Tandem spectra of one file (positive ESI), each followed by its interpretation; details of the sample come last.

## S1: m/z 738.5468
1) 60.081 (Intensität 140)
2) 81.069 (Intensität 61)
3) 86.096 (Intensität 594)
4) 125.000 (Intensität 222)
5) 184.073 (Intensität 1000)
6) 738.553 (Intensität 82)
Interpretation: Level 3: PC O-34:5 | C42H76NO7P | [M+H]+. It comes off at 9.8 min.
Annotated peaks: 60.081 = C3H10N+; 86.096 = C5H12N+; 125.000 = C2H6O4P+

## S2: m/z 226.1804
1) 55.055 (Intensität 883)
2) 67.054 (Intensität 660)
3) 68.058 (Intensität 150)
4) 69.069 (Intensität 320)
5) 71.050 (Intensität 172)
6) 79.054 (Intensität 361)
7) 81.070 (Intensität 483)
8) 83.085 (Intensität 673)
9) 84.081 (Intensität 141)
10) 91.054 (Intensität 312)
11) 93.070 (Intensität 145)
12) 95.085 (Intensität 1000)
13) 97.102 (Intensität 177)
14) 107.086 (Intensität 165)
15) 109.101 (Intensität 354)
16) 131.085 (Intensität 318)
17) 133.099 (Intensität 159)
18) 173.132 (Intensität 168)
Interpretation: Composition C13H24NO2+; not identified further. It comes off at 7.1 min.
Annotated peaks: 55.055 = C4H7+; 67.054 = C5H7+; 69.069 = C5H9+; 79.054 = C6H7+; 81.070 = C6H9+; 83.085 = C6H11+; 84.081 = C5H10N+; 91.054 = C7H7+; 93.070 = C7H9+; 95.085 = C7H11+; 97.102 = C7H13+; 107.086 = C8H11+; 109.101 = C8H13+; 131.085 = C10H11+ (loss of C3H13NO2); 173.132 = C13H17+ (loss of 2 H2O + NH3)

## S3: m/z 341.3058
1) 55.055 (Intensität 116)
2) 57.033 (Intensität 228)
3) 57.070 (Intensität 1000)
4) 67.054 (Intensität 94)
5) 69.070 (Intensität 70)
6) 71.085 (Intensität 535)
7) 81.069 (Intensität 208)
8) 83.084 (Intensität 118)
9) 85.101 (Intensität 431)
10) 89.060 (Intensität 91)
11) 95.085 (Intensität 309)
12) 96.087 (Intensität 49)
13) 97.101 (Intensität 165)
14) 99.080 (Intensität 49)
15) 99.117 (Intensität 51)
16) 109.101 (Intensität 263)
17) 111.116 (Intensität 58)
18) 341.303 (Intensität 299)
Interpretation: Composition C21H41O3+; not identified further. Class: Glycerolipids. It comes off at 7.8 min.
Annotated peaks: 55.055 = C4H7+; 57.033 = C3H5O+; 57.070 = C4H9+; 67.054 = C5H7+; 69.070 = C5H9+; 71.085 = C5H11+; 81.069 = C6H9+; 85.101 = C6H13+; 95.085 = C7H11+; 97.101 = C7H13+; 99.080 = C6H11O+; 99.117 = C7H15+; 109.101 = C8H13+; 111.116 = C8H15+; 341.303 = C21H41O3+ (precursor)

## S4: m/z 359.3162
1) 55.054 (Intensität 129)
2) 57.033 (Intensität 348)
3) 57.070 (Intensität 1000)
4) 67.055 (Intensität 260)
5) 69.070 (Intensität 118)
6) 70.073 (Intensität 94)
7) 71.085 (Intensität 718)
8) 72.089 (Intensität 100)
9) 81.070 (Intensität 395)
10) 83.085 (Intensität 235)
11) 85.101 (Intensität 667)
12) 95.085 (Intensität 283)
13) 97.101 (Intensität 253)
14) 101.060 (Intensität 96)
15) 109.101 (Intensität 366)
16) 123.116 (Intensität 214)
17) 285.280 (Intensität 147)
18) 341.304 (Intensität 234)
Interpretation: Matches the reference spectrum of MG 18:0: C21H42O4, ion [M+H]+. Compound class: monoacylglycerol. It comes off at 7.8 min.
Annotated peaks: 55.054 = C4H7+; 57.033 = C3H5O+; 57.070 = C4H9+; 67.055 = C5H7+; 69.070 = C5H9+; 71.085 = C5H11+; 81.070 = C6H9+; 83.085 = C6H11+; 85.101 = C6H13+; 95.085 = C7H11+; 97.101 = C7H13+; 109.101 = C8H13+; 285.280 = C18H37O2+ (loss of C3H6O2); 341.304 = C21H41O3+ (loss of H2O)

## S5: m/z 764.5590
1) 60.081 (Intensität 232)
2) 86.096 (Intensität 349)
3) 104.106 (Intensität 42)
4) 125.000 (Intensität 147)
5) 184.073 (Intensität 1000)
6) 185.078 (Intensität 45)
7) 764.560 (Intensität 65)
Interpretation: ether phosphatidylcholine; PC O-36:6; C44H78NO7P; [M+H]+. It comes off at 10.3 min.
Annotated peaks: 60.081 = C3H10N+; 86.096 = C5H12N+; 125.000 = C2H6O4P+; 764.560 = C44H79NO7P+ (precursor)

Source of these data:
Organism or sample type: Tunicata
Mass spectrometer: 6545 Q-TOF LC/MS
Preparation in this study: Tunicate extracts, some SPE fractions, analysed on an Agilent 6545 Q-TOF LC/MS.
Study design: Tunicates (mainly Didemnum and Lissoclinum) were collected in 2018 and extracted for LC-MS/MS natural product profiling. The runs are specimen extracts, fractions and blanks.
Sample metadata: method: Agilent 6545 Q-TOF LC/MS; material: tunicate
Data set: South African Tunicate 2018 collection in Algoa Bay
